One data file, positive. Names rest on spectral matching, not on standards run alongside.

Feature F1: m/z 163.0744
strong (>30%): 105.0329 [C7H5O+ (C3H6O lost)] 163.0745 [precursor]
medium (5-30%): 80.9475 82.0522 122.0706 123.0784
weak (<5%): 81.0444 95.0485 95.0596 97.0754 136.0862 139.9764 140.0811
Assignment: Ion formula C10H11O2+; adduct and structure open. Confidence 0.94. Elutes at 5.9 min.
Chance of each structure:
Benzoylacetone, CC(=O)CC(=O)c1ccccc1 as [M+H]+, p=0.30
3-hydroxypropyl benzoate, O=C(OCCCO)c1ccccc1 as [M+H-H2O]+, p=0.15
Allyl benzoate, C=CCOC(=O)c1ccccc1 as [M+H]+, p=0.07
something else, p=0.48

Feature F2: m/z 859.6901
strong (>30%): 859.6933 [precursor]
medium (5-30%): 95.0849 [C7H11+] 365.2639 571.4659 [C35H64NaO4+] 631.4844 [C37H68NaO6+] 799.6743 [C49H92NaO6+ (C2H4O2 lost)]
weak (<5%): 81.0695 [C6H9+] 83.0851 [C6H11+] 85.1005 [C6H13+] 97.1005 [C7H13+] 109.1002 [C8H13+] 123.1163 [C9H15+] 137.1318 [C10H17+] 154.9514 211.2043 [C14H27O+] 299.0059 427.0731 495.4373 517.4189 549.4861 [C35H65O4+] 727.4413 788.5502
Assignment: Ion C51H96NaO8+, likely [M+Na]+ of C51H96O8; structure open. Class: Glycerolipids. Confidence 0.96. Elutes at 6.5 min.
Chance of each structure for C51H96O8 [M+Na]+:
CCCCCCCCCCCCCC(=O)OCC(COC(=O)CCCCCCCC(CCCCCCCCC)OC(C)=O)OC(=O)CCCCCCCCCCCCC (in silico), p=0.17
CCCCCCCCCCCCCC(=O)OCC(COC(=O)CCCCCCCCC(CCCCCCCC)OC(C)=O)OC(=O)CCCCCCCCCCCCC (in silico), p=0.04
CCCCCCCCCCCCCC(=O)OCC(COC(=O)CCCCCCCCCCC(CCCCCC)OC(C)=O)OC(=O)CCCCCCCCCCCCC (in silico), p=0.03
something else, p=0.76

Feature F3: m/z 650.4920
strong (>30%): 462.3521 [C26H49NNaO4+] 650.4926 [precursor]
medium (5-30%): 292.2231 [C16H31NNaO2+] 381.2595
weak (<5%): 211.1292 [C10H20NaO3+] 462.2866 535.6329 617.0592
Assignment: Ion C36H69NNaO7+, likely [M+Na]+ of C36H69NO7; structure open. Confidence 0.97. Elutes at 7.0 min.

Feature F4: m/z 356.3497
strong (>30%): 338.3398 [C22H44NO+ (H2O lost)]
medium (5-30%): 81.0696 [C6H9+] 83.0852 [C6H11+] 85.1010 [C6H13+] 93.0697 [C7H9+] 95.0851 [C7H11+] 97.0646 [C6H9O+] 97.1006 [C7H13+] 100.0755 [C5H10NO+] 107.0853 [C8H11+] 109.1006 [C8H13+] 111.0799 [C7H11O+] 111.1163 [C8H15+] 114.0911 [C6H12NO+] 121.1005 [C9H13+] 123.1167 [C9H15+] 135.1157 [C10H15+] 149.1317 [C11H17+] 156.1380 [C9H18NO+] 163.1480 [C12H19+] 303.3022 [C22H39+ (2 H2O + NH3 lost)] 321.3131 [C22H41O+ (H2O + NH3 lost)]
Assignment: Ion formula C22H46NO2+; adduct and structure open. Class: Fatty Acyls. Confidence 1.00. Elutes at 6.3 min.

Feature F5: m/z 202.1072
strong (>30%): 161.0811 [C8H9N4+ (C2H3N lost)] 179.0915
medium (5-30%): 202.1073 [precursor]
weak (<5%): 93.0442 120.0548 132.0544
Assignment: Ion formula C10H12N5+; adduct and structure open. Confidence 1.00. Elutes at 0.0 min.

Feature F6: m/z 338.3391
strong (>30%): 81.0696 [C6H9+] 83.0851 [C6H11+] 97.1006 [C7H13+] 338.3396 [precursor]
medium (5-30%): 85.1008 [C6H13+] 93.0693 [C7H9+] 95.0849 [C7H11+] 97.0643 [C6H9O+] 107.0848 [C8H11+] 109.1004 [C8H13+] 111.0797 [C7H11O+] 111.1159 [C8H15+] 114.0906 [C6H12NO+] 121.1004 [C9H13+] 125.0950 [C8H13O+] 128.1061 [C7H14NO+] 135.1162 [C10H15+] 141.1266 [C9H17O+] 149.1315 [C11H17+] 171.1375 303.3021 [C22H39+ (H2O + NH3 lost)] 321.3137 [C22H41O+ (NH3 lost)]
Assignment: Ion formula C22H44NO+; adduct and structure open. Class: Fatty Acyls. Confidence 1.00. Elutes at 6.3 min.

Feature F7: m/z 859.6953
strong (>30%): 859.6930 [precursor]
medium (5-30%): 95.0849 [C7H11+] 365.2642 495.4379 571.4686 [C35H64NaO4+] 631.4888 [C37H68NaO6+] 799.6677
weak (<5%): 81.0693 [C6H9+] 83.0853 [C6H11+] 85.1008 [C6H13+] 91.8670 109.1008 [C8H13+] 111.1160 [C8H15+] 123.1159 [C9H15+] 130.8779 136.8331 211.2050 [C14H27O+] 305.2393 364.3210 549.4875 [C35H65O4+] 665.0380 784.4480
Assignment: Ion C51H96NaO8+, likely [M+Na]+ of C51H96O8; structure open. Class: Glycerolipids. Confidence 0.95. Elutes at 7.0 min.
Chance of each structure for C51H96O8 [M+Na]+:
CCCCCCCCCCCCCC(=O)OCC(COC(=O)CCCCCCCC(CCCCCCCCC)OC(C)=O)OC(=O)CCCCCCCCCCCCC (in silico), p=0.17
CCCCCCCCCCCCCC(=O)OCC(COC(=O)CCCCCCCCC(CCCCCCCC)OC(C)=O)OC(=O)CCCCCCCCCCCCC (in silico), p=0.04
CCCCCCCCCCCCCC(=O)OCC(COC(=O)CCCCCCCCCCC(CCCCCC)OC(C)=O)OC(=O)CCCCCCCCCCCCC (in silico), p=0.03
something else, p=0.76

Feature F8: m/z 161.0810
strong (>30%): 93.0441 [C5H5N2+ (C3H4N2 lost)] 120.0547 [C6H6N3+ (C2H3N lost)] 161.0810 [precursor]
medium (5-30%): 79.0287 [C4H3N2+ (C4H6N2 lost)] 92.0488 [C6H6N+ (C2H3N3 lost)] 95.0597 [C5H7N2+ (C3H2N2 lost)] 96.0437 108.0548 [C5H6N3+ (C3H3N lost)] 111.0545 119.0595 [C7H7N2+ (CH2N2 lost)] 121.0625 [C6H7N3+•] 134.0703 [C7H8N3+ (HCN lost)]
weak (<5%): 78.0335 80.0490 94.0393 94.0518 105.0440 107.0596 [C6H7N2+ (C2H2N2 lost)] 110.0592 136.0496 144.0546 146.0577
Assignment: Ion formula C8H9N4+; adduct and structure open. Confidence 1.00. Elutes at 0.0 min.

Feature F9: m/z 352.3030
strong (>30%): 89.0592 133.0849 155.1419 [C10H19O+] 185.1526 [C11H21O2+] 195.1215 [C8H19O5+] 335.2772 [C18H39O5+ (NH3 lost)]
medium (5-30%): 81.0700 [C6H9+] 83.0852 [C6H11+] 85.1007 [C6H13+] 99.0802 [C6H11O+] 103.0388 [C4H7O3+] 107.0701 [C4H11O3+] 123.1160 [C9H15+] 149.0229 151.0957 [C6H15O4+] 159.0649 173.1528 [C10H21O2+] 177.1118
weak (<5%): 90.9764 99.1163 [C7H15+] 113.0958 229.2148
Assignment: Ion C18H42NO5+, likely [M+NH4]+ of C18H38O5; structure open. Class: Organooxygen compounds. Confidence 0.94. Elutes at 5.9 min.
Chance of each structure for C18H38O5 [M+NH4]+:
2-[2-[2-(2-decoxyethoxy)ethoxy]ethoxy]ethanol, CCCCCCCCCCOCCOCCOCCOCCO, p=0.37
2-[2-[2-[2-(8-methylnonoxy)ethoxy]ethoxy]ethoxy]ethanol, CC(C)CCCCCCCOCCOCCOCCOCCO, p=0.05
something else, p=0.58

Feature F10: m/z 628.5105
strong (>30%): 83.0852 [C6H11+] 100.1115 [C6H14N+] 628.5105 [precursor]
medium (5-30%): 118.1219 [C6H16NO+] 135.1158 [C10H15+] 153.1265 [C10H17O+] 171.1364 [C10H19O2+] 252.2306 [C16H30NO+] 253.2155 [C16H29O2+] 270.2414 [C16H32NO2+] 440.3725 [C26H50NO4+]
weak (<5%): 79.0538 93.0691 97.0643 [C6H9O+] 107.0848 [C8H11+] 142.1203 358.4298 370.9256 380.3108 458.3827 [C26H52NO5+] 458.7942
Assignment: Ion C36H70NO7+, likely [M+H]+ of C36H69NO7; structure open. Confidence 0.93. Elutes at 5.8 min.
Chance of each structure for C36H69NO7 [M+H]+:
CCCCCCCC(O)CC(=O)OC(CCCCCCC)CC(=O)OC(CCCCCCC)CC(=O)NC(CO)CC(C)C (in silico), p=0.16
something else, p=0.84

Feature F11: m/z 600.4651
strong (>30%): 89.0592 [C4H9O2+] 133.0851 [C6H13O3+]
medium (5-30%): 85.1008 [C6H13+] 87.0437 117.0904 [C6H13O2+] 177.1112 [C8H17O4+] 257.2459 [C16H33O2+] 415.2509 583.4373 [C30H63O10+ (NH3 lost)]
weak (<5%): 91.8675 97.1000 99.1161 116.9913 121.8928 130.0856 221.1366 229.2526 270.1461 301.2715 [C18H37O3+] 438.1846
Assignment: Tentative: Polidocanol (C30H62O10, [M+NH4]+), CCCCCCCCCCCCOCCOCCOCCOCCOCCOCCOCCOCCOCCO, or a close isomer. Chain, branch and double-bond positions are not determined. Elutes at 6.1 min.

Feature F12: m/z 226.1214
strong (>30%): 91.0537 [C7H7+]
medium (5-30%): 114.9555 115.9634 116.9711 117.9790 140.9949 143.9182 143.9578 148.0747 [C9H10NO+ (C6H6 lost)] 161.9286 161.9686 162.0061 181.0999 [C14H13+ (CH3NO lost)] 184.9843 226.1214 [precursor]
weak (<5%): 84.9592 132.9659 139.9871 179.9789
Assignment: Ion formula C15H16NO+; adduct and structure open. Class: Benzene and substituted derivatives. Confidence 0.93. Elutes at 5.4 min.

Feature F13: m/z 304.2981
strong (>30%): 91.0536 [C7H7+] 304.2979 [precursor]
medium (5-30%): 212.2359 [C14H30N+ (C7H8 lost)]
weak (<5%): 292.7552
Assignment: Ion formula C21H38N+; adduct and structure open. Class: Benzene and substituted derivatives. Confidence 1.00. Elutes at 5.4 min.

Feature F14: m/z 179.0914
strong (>30%): 137.0813 [C6H9N4+ (C2H2O lost)]
medium (5-30%): 95.0597 [C5H7N2+ (C3H4N2O lost)] 124.0863 [C6H10N3+ (C2HNO lost)] 161.0814 [C8H9N4+ (H2O lost)] 179.0916 [precursor]
weak (<5%): 110.0707 120.0550 164.1176
Assignment: Ion formula C8H11N4O+; adduct and structure open. Confidence 1.00. Elutes at 0.1 min.

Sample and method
Instrument: Q Exactive
Sample metadata: run type: blank
Study: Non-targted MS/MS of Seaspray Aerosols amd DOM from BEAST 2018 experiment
